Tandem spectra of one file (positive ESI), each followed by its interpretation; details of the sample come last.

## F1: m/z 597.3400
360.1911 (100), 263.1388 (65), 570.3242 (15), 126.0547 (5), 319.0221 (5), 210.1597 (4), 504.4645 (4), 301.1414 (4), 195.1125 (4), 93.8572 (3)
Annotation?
Unknown. Retention time: 229 s.

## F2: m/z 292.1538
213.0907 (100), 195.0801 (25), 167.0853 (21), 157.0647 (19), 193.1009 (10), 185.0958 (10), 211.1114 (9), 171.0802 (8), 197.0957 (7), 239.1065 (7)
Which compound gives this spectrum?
Composition C16H22NO4+; not identified further. Confidence 1.00. Retention time: 229 s.
Annotated peaks: 157.0647 = C11H9O+; 167.0853 = C13H11+; 171.0802 = C12H11O+; 185.0958 = C13H13O+; 193.1009 = C15H13+ loss of CH9NO4; 195.0801 = C14H11O+ loss of C2H11NO3; 197.0957 = C14H13O+ loss of C2H9NO3; 211.1114 = C15H15O+ loss of CH7NO3; 213.0907 = C14H13O2+ loss of C2H9NO2; 239.1065 = C16H15O2+ loss of 2 H2O + NH3

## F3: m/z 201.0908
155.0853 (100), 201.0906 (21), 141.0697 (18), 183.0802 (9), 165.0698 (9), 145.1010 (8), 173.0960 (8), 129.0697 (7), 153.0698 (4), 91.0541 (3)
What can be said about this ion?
Composition C13H13O2+; not identified further. Confidence 1.00. Retention time: 230 s.
Annotated peaks: 129.0697 = C10H9+ loss of C3H4O2; 141.0697 = C11H9+ loss of C2H4O2; 145.1010 = C11H13+ loss of C2O2; 153.0698 = C12H9+ loss of CH4O2; 155.0853 = C12H11+ loss of CH2O2; 165.0698 = C13H9+ loss of 2 H2O; 173.0960 = C12H13O+ loss of CO; 183.0802 = C13H11O+ loss of H2O; 201.0906 = C13H13O2+ precursor

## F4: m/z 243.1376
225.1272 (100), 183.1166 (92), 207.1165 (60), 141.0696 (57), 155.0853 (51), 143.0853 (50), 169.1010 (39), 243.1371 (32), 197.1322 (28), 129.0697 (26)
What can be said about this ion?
Composition C16H19O2+; not identified further. Confidence 1.00. Retention time: 230 s.
Annotated peaks: 129.0697 = C10H9+; 141.0696 = C11H9+; 143.0853 = C11H11+; 155.0853 = C12H11+ loss of C4H8O2; 169.1010 = C13H13+ loss of C3H6O2; 183.1166 = C14H15+ loss of C2H4O2; 197.1322 = C15H17+ loss of CH2O2; 207.1165 = C16H15+ loss of 2 H2O; 225.1272 = C16H17O+ loss of H2O; 243.1371 = C16H19O2+ precursor

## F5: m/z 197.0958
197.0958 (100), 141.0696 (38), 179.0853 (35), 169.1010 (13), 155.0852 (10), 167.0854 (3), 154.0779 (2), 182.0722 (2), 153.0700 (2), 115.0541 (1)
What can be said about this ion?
Composition C14H13O+; not identified further. Confidence 1.00. Retention time: 231 s.
Annotated peaks: 141.0696 = C11H9+ loss of C3H4O; 153.0700 = C12H9+ loss of C2H4O; 155.0852 = C12H11+ loss of C2H2O; 167.0854 = C13H11+ loss of CH2O; 169.1010 = C13H13+ loss of CO; 179.0853 = C14H11+ loss of H2O; 197.0958 = C14H13O+ precursor

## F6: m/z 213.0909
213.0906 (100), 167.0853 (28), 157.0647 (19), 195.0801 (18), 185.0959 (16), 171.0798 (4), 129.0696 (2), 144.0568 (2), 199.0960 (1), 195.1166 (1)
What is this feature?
Composition C14H13O2+; not identified further. Confidence 1.00. Retention time: 233 s.
Annotated peaks: 129.0696 = C10H9+ loss of C4H4O2; 157.0647 = C11H9O+ loss of C3H4O; 167.0853 = C13H11+ loss of CH2O2; 171.0798 = C12H11O+ loss of C2H2O; 185.0959 = C13H13O+ loss of CO; 195.0801 = C14H11O+ loss of H2O; 213.0906 = C14H13O2+ precursor

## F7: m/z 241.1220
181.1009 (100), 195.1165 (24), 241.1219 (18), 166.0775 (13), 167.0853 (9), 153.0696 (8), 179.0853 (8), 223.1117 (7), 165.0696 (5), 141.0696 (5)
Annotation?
Composition C16H17O2+; not identified further. Confidence 1.00. Retention time: 233 s.
Annotated peaks: 141.0696 = C11H9+; 153.0696 = C12H9+ loss of C4H8O2; 165.0696 = C13H9+ loss of C3H8O2; 166.0775 = C13H10+•; 167.0853 = C13H11+ loss of C3H6O2; 179.0853 = C14H11+ loss of C2H6O2; 181.1009 = C14H13+ loss of C2H4O2; 195.1165 = C15H15+ loss of CH2O2; 223.1117 = C16H15O+ loss of H2O; 241.1219 = C16H17O2+ precursor

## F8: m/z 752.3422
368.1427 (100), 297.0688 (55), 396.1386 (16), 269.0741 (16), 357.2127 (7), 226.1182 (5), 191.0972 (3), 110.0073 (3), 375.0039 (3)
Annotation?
No confident match or formula. Retention time: 233 s.

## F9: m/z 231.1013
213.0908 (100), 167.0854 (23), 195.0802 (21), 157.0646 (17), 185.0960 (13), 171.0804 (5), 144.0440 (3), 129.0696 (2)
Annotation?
Composition C14H15O3+; not identified further. Confidence 1.00. Retention time: 234 s.
Annotated peaks: 157.0646 = C11H9O+ loss of C3H6O2; 167.0854 = C13H11+ loss of CH2O2 + H2O; 171.0804 = C12H11O+ loss of C2H4O2; 185.0960 = C13H13O+ loss of CH2O2; 195.0802 = C14H11O+ loss of 2 H2O; 213.0908 = C14H13O2+ loss of H2O

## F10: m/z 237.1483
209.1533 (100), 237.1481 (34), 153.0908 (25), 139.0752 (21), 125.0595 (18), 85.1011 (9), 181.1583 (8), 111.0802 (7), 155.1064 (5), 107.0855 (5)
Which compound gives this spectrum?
Composition C14H21O3+; not identified further. Confidence 1.00. Retention time: 234 s.
Annotated peaks: 85.1011 = C6H13+; 107.0855 = C8H11+; 111.0802 = C7H11O+; 125.0595 = C7H9O2+; 139.0752 = C8H11O2+ loss of C6H10O; 153.0908 = C9H13O2+ loss of C5H8O; 155.1064 = C9H15O2+ loss of C5H6O; 181.1583 = C12H21O+ loss of C2O2; 209.1533 = C13H21O2+ loss of CO; 237.1481 = C14H21O3+ precursor

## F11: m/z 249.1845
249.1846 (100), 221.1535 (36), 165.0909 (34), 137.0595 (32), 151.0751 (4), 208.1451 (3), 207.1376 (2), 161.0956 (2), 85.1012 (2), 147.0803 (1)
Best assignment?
Composition C16H25O2+; not identified further. Confidence 1.00. Retention time: 234 s.
Annotated peaks: 85.1012 = C6H13+; 137.0595 = C8H9O2+; 151.0751 = C9H11O2+ loss of C7H14; 161.0956 = C11H13O+ loss of C5H12O; 165.0909 = C10H13O2+ loss of C6H12; 207.1376 = C13H19O2+ loss of C3H6; 221.1535 = C14H21O2+ loss of C2H4; 249.1846 = C16H25O2+ precursor

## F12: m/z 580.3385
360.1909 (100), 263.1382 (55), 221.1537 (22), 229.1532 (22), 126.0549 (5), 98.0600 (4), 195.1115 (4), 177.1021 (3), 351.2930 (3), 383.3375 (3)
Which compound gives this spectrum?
Not annotated. Retention time: 235 s.

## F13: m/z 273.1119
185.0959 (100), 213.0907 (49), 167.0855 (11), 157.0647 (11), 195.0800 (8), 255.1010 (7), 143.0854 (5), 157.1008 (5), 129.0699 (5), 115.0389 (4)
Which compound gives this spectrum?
Composition C16H17O4+; not identified further. Confidence 1.00. Retention time: 235 s.
Annotated peaks: 115.0389 = C5H7O3+; 129.0699 = C10H9+; 143.0854 = C11H11+; 157.0647 = C11H9O+; 157.1008 = C12H13+; 167.0855 = C13H11+; 185.0959 = C13H13O+ loss of C3H4O3; 195.0800 = C14H11O+ loss of C2H6O3; 213.0907 = C14H13O2+ loss of C2H4O2; 255.1010 = C16H15O3+ loss of H2O

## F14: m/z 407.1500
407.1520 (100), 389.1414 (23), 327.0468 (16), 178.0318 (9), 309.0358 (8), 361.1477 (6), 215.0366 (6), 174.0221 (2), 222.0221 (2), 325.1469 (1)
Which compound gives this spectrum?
No confident match or formula. Retention time: 238 s.

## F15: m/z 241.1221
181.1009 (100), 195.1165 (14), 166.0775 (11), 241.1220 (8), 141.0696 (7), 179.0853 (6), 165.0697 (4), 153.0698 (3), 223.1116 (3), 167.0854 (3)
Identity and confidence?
Composition C16H17O2+; not identified further. Confidence 1.00. Retention time: 239 s.
Annotated peaks: 141.0696 = C11H9+; 165.0697 = C13H9+ loss of C3H8O2; 166.0775 = C13H10+•; 179.0853 = C14H11+ loss of C2H6O2; 181.1009 = C14H13+ loss of C2H4O2; 195.1165 = C15H15+ loss of CH2O2; 241.1220 = C16H17O2+ precursor

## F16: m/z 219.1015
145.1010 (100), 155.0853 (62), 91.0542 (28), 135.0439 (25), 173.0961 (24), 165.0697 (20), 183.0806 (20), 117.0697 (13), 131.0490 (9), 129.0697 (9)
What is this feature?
Composition C13H15O3+; not identified further. Confidence 1.00. Retention time: 239 s.
Annotated peaks: 91.0542 = C7H7+; 117.0697 = C9H9+; 129.0697 = C10H9+ loss of C3H6O3; 131.0490 = C9H7O+ loss of C4H8O2; 135.0439 = C8H7O2+ loss of C5H8O; 145.1010 = C11H13+ loss of C2H2O3; 155.0853 = C12H11+ loss of CH2O2 + H2O; 165.0697 = C13H9+ loss of 3 H2O; 173.0961 = C12H13O+ loss of CH2O2; 183.0806 = C13H11O+ loss of 2 H2O

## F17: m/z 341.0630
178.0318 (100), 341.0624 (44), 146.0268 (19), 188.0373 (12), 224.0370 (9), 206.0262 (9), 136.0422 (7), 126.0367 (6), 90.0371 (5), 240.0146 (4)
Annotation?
Ion C14H17N2O4S2+, likely [M+H]+ of C14H16N2O4S2; structure open. Class: Carboxylic acids and derivatives. Confidence 0.99. Retention time: 239 s.
Annotated peaks: 90.0371 = C3H8NS+; 126.0367 = C6H8NS+; 136.0422 = C4H10NO2S+; 146.0268 = C5H8NO2S+; 178.0318 = C9H8NOS+; 188.0373 = C7H10NO3S+; 206.0262 = C10H8NO2S+; 224.0370 = C10H10NO3S+; 240.0146 = C10H10NO2S2+; 341.0624 = C14H17N2O4S2+ precursor

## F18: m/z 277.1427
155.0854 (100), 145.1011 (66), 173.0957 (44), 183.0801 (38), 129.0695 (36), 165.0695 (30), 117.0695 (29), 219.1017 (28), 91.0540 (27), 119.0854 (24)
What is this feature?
Composition C16H21O4+; not identified further. Confidence 0.99. Retention time: 240 s.
Annotated peaks: 91.0540 = C7H7+; 117.0695 = C9H9+; 119.0854 = C9H11+; 129.0695 = C10H9+; 145.1011 = C11H13+; 155.0854 = C12H11+; 165.0695 = C13H9+; 173.0957 = C12H13O+; 183.0801 = C13H11O+ loss of C3H10O3; 219.1017 = C13H15O3+ loss of C3H6O

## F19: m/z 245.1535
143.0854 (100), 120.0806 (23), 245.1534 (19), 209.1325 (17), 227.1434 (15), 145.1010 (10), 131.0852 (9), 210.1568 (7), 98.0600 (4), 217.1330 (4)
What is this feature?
Level 4: C16H21O2+. Retention time: 240 s.
Annotated peaks: 131.0852 = C10H11+; 143.0854 = C11H11+; 145.1010 = C11H13+; 209.1325 = C16H17+ loss of 2 H2O; 227.1434 = C16H19O+ loss of H2O; 245.1534 = C16H21O2+ precursor

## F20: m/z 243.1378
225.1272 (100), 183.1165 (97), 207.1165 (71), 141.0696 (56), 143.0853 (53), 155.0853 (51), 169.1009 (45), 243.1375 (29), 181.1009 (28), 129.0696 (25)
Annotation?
Composition C16H19O2+; not identified further. Confidence 1.00. Retention time: 241 s.
Chance of each structure: 6-[2-[(E)-3-hydroxybut-1-enyl]phenyl]hex-5-enoic acid, CC(O)C=Cc1ccccc1C=CCCCC(=O)O as [M+H-H2O]+ 0.38; O=C1CCC2(O1)C1CCC2Cc2ccccc2C1 as [M+H]+ 0.04; O=C(O)CCC1(O)C2CCC1Cc1ccccc1C2 as [M+H-H2O]+ 0.03; none of these 0.55
Annotated peaks: 129.0696 = C10H9+; 141.0696 = C11H9+; 143.0853 = C11H11+; 155.0853 = C12H11+ loss of C4H8O2; 169.1009 = C13H13+ loss of C3H6O2; 181.1009 = C14H13+ loss of C2H6O2; 183.1165 = C14H15+ loss of C2H4O2; 207.1165 = C16H15+ loss of 2 H2O; 225.1272 = C16H17O+ loss of H2O; 243.1375 = C16H19O2+ precursor

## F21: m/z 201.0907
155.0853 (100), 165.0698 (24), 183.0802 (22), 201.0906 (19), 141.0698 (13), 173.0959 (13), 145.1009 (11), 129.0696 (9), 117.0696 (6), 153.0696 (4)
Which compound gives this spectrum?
Composition C13H13O2+; not identified further. Confidence 1.00. Retention time: 242 s.
Annotated peaks: 117.0696 = C9H9+ loss of C4H4O2; 129.0696 = C10H9+ loss of C3H4O2; 141.0698 = C11H9+ loss of C2H4O2; 145.1009 = C11H13+ loss of C2O2; 153.0696 = C12H9+ loss of CH4O2; 155.0853 = C12H11+ loss of CH2O2; 165.0698 = C13H9+ loss of 2 H2O; 173.0959 = C12H13O+ loss of CO; 183.0802 = C13H11O+ loss of H2O; 201.0906 = C13H13O2+ precursor

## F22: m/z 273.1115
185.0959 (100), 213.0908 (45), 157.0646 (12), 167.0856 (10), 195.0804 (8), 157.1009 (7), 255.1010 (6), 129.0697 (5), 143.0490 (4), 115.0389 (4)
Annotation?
Composition C16H17O4+; not identified further. Confidence 1.00. Retention time: 243 s.
Annotated peaks: 115.0389 = C5H7O3+; 129.0697 = C10H9+; 143.0490 = C10H7O+; 157.0646 = C11H9O+; 157.1009 = C12H13+; 167.0856 = C13H11+; 185.0959 = C13H13O+ loss of C3H4O3; 195.0804 = C14H11O+ loss of C2H6O3; 213.0908 = C14H13O2+ loss of C2H4O2; 255.1010 = C16H15O3+ loss of H2O

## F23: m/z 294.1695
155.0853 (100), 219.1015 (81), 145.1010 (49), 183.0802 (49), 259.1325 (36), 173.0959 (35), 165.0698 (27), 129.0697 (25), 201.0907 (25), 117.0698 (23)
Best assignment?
Composition C16H24NO4+; not identified further. Confidence 0.99. Retention time: 244 s.
Annotated peaks: 117.0698 = C9H9+; 129.0697 = C10H9+; 145.1010 = C11H13+; 155.0853 = C12H11+; 165.0698 = C13H9+; 173.0959 = C12H13O+; 183.0802 = C13H11O+; 201.0907 = C13H13O2+ loss of C3H11NO2; 219.1015 = C13H15O3+ loss of C3H9NO; 259.1325 = C16H19O3+ loss of H2O + NH3

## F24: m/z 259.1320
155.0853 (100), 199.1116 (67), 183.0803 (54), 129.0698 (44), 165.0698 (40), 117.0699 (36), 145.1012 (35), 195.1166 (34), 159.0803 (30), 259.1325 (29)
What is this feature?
Composition C16H19O3+; not identified further. Confidence 1.00. Retention time: 244 s.
Annotated peaks: 117.0699 = C9H9+; 129.0698 = C10H9+; 145.1012 = C11H13+; 155.0853 = C12H11+; 159.0803 = C11H11O+; 165.0698 = C13H9+ loss of C3H10O3; 183.0803 = C13H11O+ loss of C3H8O2; 195.1166 = C15H15+ loss of CH2O2 + H2O; 199.1116 = C14H15O+ loss of C2H4O2; 259.1325 = C16H19O3+ precursor

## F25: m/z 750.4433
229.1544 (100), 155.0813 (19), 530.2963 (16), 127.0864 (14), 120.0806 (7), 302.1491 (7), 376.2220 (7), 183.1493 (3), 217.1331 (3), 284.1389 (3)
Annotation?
Not annotated. Retention time: 246 s.

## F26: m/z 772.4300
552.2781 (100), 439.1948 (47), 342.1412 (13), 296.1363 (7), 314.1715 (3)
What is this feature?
Unknown. Retention time: 246 s.

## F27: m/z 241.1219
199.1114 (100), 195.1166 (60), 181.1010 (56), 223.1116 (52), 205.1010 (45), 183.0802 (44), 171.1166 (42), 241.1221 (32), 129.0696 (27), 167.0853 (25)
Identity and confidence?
Composition C16H17O2+; not identified further. Confidence 1.00. Retention time: 246 s.
Annotated peaks: 129.0696 = C10H9+; 167.0853 = C13H11+ loss of C3H6O2; 171.1166 = C13H15+ loss of C3H2O2; 181.1010 = C14H13+ loss of C2H4O2; 183.0802 = C13H11O+ loss of C3H6O; 195.1166 = C15H15+ loss of CH2O2; 199.1114 = C14H15O+ loss of C2H2O; 205.1010 = C16H13+ loss of 2 H2O; 223.1116 = C16H15O+ loss of H2O; 241.1221 = C16H17O2+ precursor

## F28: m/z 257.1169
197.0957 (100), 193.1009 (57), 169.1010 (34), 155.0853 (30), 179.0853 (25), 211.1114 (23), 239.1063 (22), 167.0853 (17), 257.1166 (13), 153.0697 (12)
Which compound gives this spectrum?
Composition C16H17O3+; not identified further. Confidence 1.00. Retention time: 246 s.
Annotated peaks: 153.0697 = C12H9+; 155.0853 = C12H11+; 167.0853 = C13H11+ loss of C3H6O3; 169.1010 = C13H13+ loss of C3H4O3; 179.0853 = C14H11+ loss of C2H6O3; 193.1009 = C15H13+ loss of CH2O2 + H2O; 197.0957 = C14H13O+ loss of C2H4O2; 211.1114 = C15H15O+ loss of CH2O2; 239.1063 = C16H15O2+ loss of H2O; 257.1166 = C16H17O3+ precursor

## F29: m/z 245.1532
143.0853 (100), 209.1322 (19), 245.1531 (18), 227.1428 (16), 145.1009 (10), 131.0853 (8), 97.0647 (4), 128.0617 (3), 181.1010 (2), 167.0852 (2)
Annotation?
Composition C16H21O2+; not identified further. Confidence 1.00. Retention time: 246 s.
Annotated peaks: 131.0853 = C10H11+; 143.0853 = C11H11+; 145.1009 = C11H13+; 209.1322 = C16H17+ loss of 2 H2O; 227.1428 = C16H19O+ loss of H2O; 245.1531 = C16H21O2+ precursor

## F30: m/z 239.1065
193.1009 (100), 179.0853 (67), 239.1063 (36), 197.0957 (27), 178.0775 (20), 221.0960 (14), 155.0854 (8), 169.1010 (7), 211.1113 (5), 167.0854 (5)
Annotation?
Composition C16H15O2+; not identified further. Confidence 0.99. Retention time: 247 s.
Annotated peaks: 155.0854 = C12H11+ loss of C4H4O2; 167.0854 = C13H11+ loss of C3H4O2; 169.1010 = C13H13+ loss of C3H2O2; 178.0775 = C14H10+•; 179.0853 = C14H11+ loss of C2H4O2; 193.1009 = C15H13+ loss of CH2O2; 197.0957 = C14H13O+ loss of C2H2O; 211.1113 = C15H15O+ loss of CO; 221.0960 = C16H13O+ loss of H2O; 239.1063 = C16H15O2+ precursor

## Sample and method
Species: Pseudomonas
Instrument: Q Exactive
Study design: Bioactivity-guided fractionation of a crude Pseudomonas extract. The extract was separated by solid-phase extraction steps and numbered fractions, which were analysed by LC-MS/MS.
Dataset: Fractions Pseudomonas
Accession: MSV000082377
